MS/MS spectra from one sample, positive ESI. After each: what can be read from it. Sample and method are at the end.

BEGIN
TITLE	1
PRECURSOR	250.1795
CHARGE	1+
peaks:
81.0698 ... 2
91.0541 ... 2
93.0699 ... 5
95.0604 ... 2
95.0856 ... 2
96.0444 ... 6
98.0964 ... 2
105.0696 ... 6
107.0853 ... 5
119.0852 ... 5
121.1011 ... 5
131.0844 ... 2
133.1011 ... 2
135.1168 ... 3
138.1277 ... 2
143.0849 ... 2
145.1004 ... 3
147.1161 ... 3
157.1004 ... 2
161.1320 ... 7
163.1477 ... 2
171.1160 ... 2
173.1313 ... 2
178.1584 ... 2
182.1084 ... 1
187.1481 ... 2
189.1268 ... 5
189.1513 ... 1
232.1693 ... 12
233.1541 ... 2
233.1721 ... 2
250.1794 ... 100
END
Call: Ion C15H24NO2+, likely [M+H]+ of C15H23NO2; structure open. Confidence 0.94. Retention 5.8 min.
Assigned peaks: 81.0698 = C6H9+ | 91.0541 = C7H7+ | 93.0699 = C7H9+ | 95.0856 = C7H11+ | 96.0444 = C5H6NO+ | 98.0964 = C6H12N+ | 105.0696 = C8H9+ | 107.0853 = C8H11+ | 119.0852 = C9H11+ | 133.1011 = C10H13+ | 138.1277 = C9H16N+ | 145.1004 = C11H13+ | 147.1161 = C11H15+ | 157.1004 = C12H13+ (loss of C3H11NO2) | 161.1320 = C12H17+ (loss of C3H7NO2) | 163.1477 = C12H19+ (loss of C3H5NO2) | 171.1160 = C13H15+ (loss of C2H9NO2) | 178.1584 = C12H20N+ (loss of C3H4O2) | 182.1084 = C14H14+• | 187.1481 = C14H19+ (loss of CH5NO2) | 189.1268 = C13H17O+ (loss of C2H7NO) | 189.1513 = C13H19N+• | 232.1693 = C15H22NO+ (loss of H2O) | 233.1541 = C15H21O2+ (loss of NH3) | 250.1794 = precursor

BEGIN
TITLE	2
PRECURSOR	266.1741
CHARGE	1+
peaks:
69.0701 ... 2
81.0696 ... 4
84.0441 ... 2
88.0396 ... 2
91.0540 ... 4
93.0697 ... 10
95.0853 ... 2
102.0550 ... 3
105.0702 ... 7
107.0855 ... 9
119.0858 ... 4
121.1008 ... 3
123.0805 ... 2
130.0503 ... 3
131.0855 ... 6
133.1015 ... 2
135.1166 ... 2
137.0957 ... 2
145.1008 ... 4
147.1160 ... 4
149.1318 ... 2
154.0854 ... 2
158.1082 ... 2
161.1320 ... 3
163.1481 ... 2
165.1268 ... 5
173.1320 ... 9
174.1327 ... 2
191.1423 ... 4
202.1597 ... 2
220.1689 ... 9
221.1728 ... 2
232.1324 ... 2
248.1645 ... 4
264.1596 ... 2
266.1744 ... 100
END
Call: Ion formula C15H24NO3+; adduct and structure open. Confidence 0.99. Retention 5.9 min.
Assigned peaks: 69.0701 = C5H9+ | 81.0696 = C6H9+ | 84.0441 = C4H6NO+ | 88.0396 = C3H6NO2+ | 91.0540 = C7H7+ | 93.0697 = C7H9+ | 95.0853 = C7H11+ | 102.0550 = C4H8NO2+ | 105.0702 = C8H9+ | 107.0855 = C8H11+ | 119.0858 = C9H11+ | 123.0805 = C8H11O+ | 130.0503 = C5H8NO3+ | 131.0855 = C10H11+ | 133.1015 = C10H13+ | 137.0957 = C9H13O+ | 145.1008 = C11H13+ | 147.1160 = C11H15+ | 149.1318 = C11H17+ | 154.0854 = C8H12NO2+ | 158.1082 = C12H14+• | 161.1320 = C12H17+ | 163.1481 = C12H19+ | 165.1268 = C11H17O+ | 173.1320 = C13H17+ (loss of C2H7NO3) | 191.1423 = C13H19O+ (loss of C2H5NO2) | 202.1597 = C14H20N+ (loss of CH2O2 + H2O) | 220.1689 = C14H22NO+ (loss of CH2O2) | 232.1324 = C14H18NO2+ (loss of CH6O) | 248.1645 = C15H22NO2+ (loss of H2O) | 266.1744 = precursor

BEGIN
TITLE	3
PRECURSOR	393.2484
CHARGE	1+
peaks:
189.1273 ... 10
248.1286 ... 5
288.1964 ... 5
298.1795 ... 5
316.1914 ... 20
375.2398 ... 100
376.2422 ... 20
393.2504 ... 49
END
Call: Ion C20H33N4O4+, likely [M+H]+ of C20H32N4O4; structure open. Confidence 0.73. Retention 5.1 min.
Assigned peaks: 189.1273 = C13H17O+ | 248.1286 = C14H18NO3+ | 288.1964 = C18H26NO2+ | 298.1795 = C19H24NO2+ (loss of CH9N3O2) | 316.1914 = C19H26NO3+ (loss of CH7N3O) | 375.2398 = C20H31N4O3+ (loss of H2O) | 393.2504 = precursor

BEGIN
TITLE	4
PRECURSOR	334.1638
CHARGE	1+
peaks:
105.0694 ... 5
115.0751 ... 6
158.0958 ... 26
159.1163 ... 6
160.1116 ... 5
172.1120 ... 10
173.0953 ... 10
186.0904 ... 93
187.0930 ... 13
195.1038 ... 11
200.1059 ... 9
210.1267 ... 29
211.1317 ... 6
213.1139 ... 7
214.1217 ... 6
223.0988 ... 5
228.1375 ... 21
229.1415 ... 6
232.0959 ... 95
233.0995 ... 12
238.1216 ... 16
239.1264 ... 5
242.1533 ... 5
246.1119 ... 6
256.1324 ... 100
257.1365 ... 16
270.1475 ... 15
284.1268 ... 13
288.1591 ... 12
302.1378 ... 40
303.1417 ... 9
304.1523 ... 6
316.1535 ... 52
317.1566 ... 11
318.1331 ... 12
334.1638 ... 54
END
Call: Ion C18H24NO5+, likely [M+H]+ of C18H23NO5; structure open. Confidence 0.98. Retention 5.7 min.
Assigned peaks: 105.0694 = C8H9+ | 115.0751 = C6H11O2+ | 158.0958 = C11H12N+ | 159.1163 = C12H15+ | 160.1116 = C11H14N+ | 172.1120 = C12H14N+ | 173.0953 = C12H13O+ | 186.0904 = C12H12NO+ | 195.1038 = C14H13N+• | 200.1059 = C13H14NO+ | 210.1267 = C15H16N+ | 214.1217 = C14H16NO+ | 228.1375 = C15H18NO+ | 232.0959 = C13H14NO3+ | 238.1216 = C16H16NO+ (loss of C2H8O4) | 242.1533 = C16H20NO+ (loss of C2H4O4) | 246.1119 = C14H16NO3+ (loss of C4H8O2) | 256.1324 = C16H18NO2+ (loss of C2H6O3) | 288.1591 = C17H22NO3+ (loss of CH2O2) | 302.1378 = C17H20NO4+ (loss of CH4O) | 316.1535 = C18H22NO4+ (loss of H2O) | 318.1331 = C17H20NO5+ (loss of CH4) | 334.1638 = precursor

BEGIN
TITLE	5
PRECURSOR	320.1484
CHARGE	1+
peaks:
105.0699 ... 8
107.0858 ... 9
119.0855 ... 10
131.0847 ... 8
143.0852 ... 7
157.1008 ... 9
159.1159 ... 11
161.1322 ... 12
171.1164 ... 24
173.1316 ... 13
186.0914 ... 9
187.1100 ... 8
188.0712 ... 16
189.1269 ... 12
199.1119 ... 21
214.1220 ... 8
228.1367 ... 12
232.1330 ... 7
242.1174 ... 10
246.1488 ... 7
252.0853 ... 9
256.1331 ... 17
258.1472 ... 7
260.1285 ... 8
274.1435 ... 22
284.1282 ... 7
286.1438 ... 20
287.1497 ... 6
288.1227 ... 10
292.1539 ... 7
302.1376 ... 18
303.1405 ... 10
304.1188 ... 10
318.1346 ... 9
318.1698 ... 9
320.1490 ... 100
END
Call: Ion formula C17H22NO5+; adduct and structure open. Confidence 1.00. Retention 5.7 min.
Assigned peaks: 105.0699 = C8H9+ | 107.0858 = C8H11+ | 119.0855 = C9H11+ | 131.0847 = C10H11+ | 143.0852 = C11H11+ | 157.1008 = C12H13+ | 159.1159 = C12H15+ | 161.1322 = C12H17+ | 171.1164 = C13H15+ | 173.1316 = C13H17+ | 186.0914 = C12H12NO+ | 188.0712 = C11H10NO2+ | 189.1269 = C13H17O+ | 199.1119 = C14H15O+ | 214.1220 = C14H16NO+ | 232.1330 = C14H18NO2+ (loss of C3H4O3) | 242.1174 = C15H16NO2+ (loss of C2H6O3) | 246.1488 = C15H20NO2+ (loss of C2H2O3) | 256.1331 = C16H18NO2+ (loss of CH2O2 + H2O) | 260.1285 = C15H18NO3+ (loss of C2H4O2) | 274.1435 = C16H20NO3+ (loss of CH2O2) | 284.1282 = C17H18NO3+ (loss of 2 H2O) | 288.1227 = C16H18NO4+ (loss of CH4O) | 292.1539 = C16H22NO4+ (loss of CO) | 302.1376 = C17H20NO4+ (loss of H2O) | 304.1188 = C16H18NO5+ (loss of CH4) | 320.1490 = precursor

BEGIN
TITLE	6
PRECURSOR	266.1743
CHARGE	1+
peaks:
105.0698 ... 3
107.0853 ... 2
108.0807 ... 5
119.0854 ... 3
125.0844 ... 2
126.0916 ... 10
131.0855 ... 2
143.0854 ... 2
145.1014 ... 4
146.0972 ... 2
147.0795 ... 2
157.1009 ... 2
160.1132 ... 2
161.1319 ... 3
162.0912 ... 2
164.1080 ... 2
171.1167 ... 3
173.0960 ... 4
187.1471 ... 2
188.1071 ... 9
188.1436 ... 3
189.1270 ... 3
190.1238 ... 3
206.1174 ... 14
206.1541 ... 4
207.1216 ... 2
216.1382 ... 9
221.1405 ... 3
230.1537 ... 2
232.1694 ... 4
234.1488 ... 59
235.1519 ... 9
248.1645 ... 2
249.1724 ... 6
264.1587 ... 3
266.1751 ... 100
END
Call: Ion formula C15H24NO3+; adduct and structure open. Confidence 1.00. Retention 5.3 min.
Assigned peaks: 105.0698 = C8H9+ | 108.0807 = C7H10N+ | 119.0854 = C9H11+ | 126.0916 = C7H12NO+ | 145.1014 = C11H13+ | 157.1009 = C12H13+ | 161.1319 = C12H17+ | 171.1167 = C13H15+ (loss of C2H9NO3) | 173.0960 = C12H13O+ (loss of C3H11NO2) | 188.1071 = C12H14NO+ (loss of C3H10O2) | 188.1436 = C13H18N+ (loss of C2H6O3) | 189.1270 = C13H17O+ (loss of C2H7NO2) | 206.1174 = C12H16NO2+ (loss of C3H8O) | 206.1541 = C13H20NO+ (loss of C2H4O2) | 216.1382 = C14H18NO+ (loss of CH6O2) | 234.1488 = C14H20NO2+ (loss of CH4O) | 248.1645 = C15H22NO2+ (loss of H2O) | 249.1724 = C15H23NO2+• | 266.1751 = precursor

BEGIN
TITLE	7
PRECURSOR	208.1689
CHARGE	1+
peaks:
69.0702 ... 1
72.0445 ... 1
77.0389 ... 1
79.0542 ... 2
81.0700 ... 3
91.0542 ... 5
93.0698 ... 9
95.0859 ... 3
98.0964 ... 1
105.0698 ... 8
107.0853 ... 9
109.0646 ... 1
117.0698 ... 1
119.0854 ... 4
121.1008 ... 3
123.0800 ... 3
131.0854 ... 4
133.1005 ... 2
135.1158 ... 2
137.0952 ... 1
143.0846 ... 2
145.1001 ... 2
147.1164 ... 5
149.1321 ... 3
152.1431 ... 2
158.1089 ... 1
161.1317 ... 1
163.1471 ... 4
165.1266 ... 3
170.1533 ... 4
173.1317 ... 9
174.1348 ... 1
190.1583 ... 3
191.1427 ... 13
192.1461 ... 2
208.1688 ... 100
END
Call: Ion formula C13H22NO+; adduct and structure open. Confidence 0.99. Retention 5.8 min.
Assigned peaks: 69.0702 = C5H9+ | 72.0445 = C3H6NO+ | 77.0389 = C6H5+ | 79.0542 = C6H7+ | 81.0700 = C6H9+ | 91.0542 = C7H7+ | 93.0698 = C7H9+ | 95.0859 = C7H11+ | 98.0964 = C6H12N+ | 105.0698 = C8H9+ | 107.0853 = C8H11+ | 109.0646 = C7H9O+ (loss of C6H13N) | 119.0854 = C9H11+ (loss of C4H11NO) | 123.0800 = C8H11O+ (loss of C5H11N) | 131.0854 = C10H11+ (loss of C3H11NO) | 133.1005 = C10H13+ (loss of C3H9NO) | 137.0952 = C9H13O+ (loss of C4H9N) | 145.1001 = C11H13+ (loss of C2H9NO) | 147.1164 = C11H15+ (loss of C2H7NO) | 149.1321 = C11H17+ (loss of C2H5NO) | 152.1431 = C10H18N+ (loss of C3H4O) | 161.1317 = C12H17+ (loss of CH5NO) | 165.1266 = C11H17O+ (loss of C2H5N) | 170.1533 = C10H20NO+ (loss of C3H2) | 173.1317 = C13H17+ (loss of H2O + NH3) | 190.1583 = C13H20N+ (loss of H2O) | 191.1427 = C13H19O+ (loss of NH3) | 208.1688 = precursor

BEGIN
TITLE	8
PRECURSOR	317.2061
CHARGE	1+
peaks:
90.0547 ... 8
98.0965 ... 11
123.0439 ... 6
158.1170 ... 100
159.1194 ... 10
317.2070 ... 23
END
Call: Ion C15H29N2O5+, likely [M+H]+ of C15H28N2O5; structure open. Class: Carboxylic acids and derivatives. Confidence 0.98. Retention 5.1 min.
Assigned peaks: 90.0547 = C3H8NO2+ | 98.0965 = C6H12N+ | 123.0439 = C7H7O2+ | 158.1170 = C8H16NO2+ | 317.2070 = precursor

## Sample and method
Organism: Dysidea (sponge)
Study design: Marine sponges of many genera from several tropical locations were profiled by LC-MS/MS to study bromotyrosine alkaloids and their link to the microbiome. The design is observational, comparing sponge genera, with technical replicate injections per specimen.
Material: frozen sponge tissue
Extract: dichloromethane-methanol (1:1)
Setting: Solomon Islands
Method: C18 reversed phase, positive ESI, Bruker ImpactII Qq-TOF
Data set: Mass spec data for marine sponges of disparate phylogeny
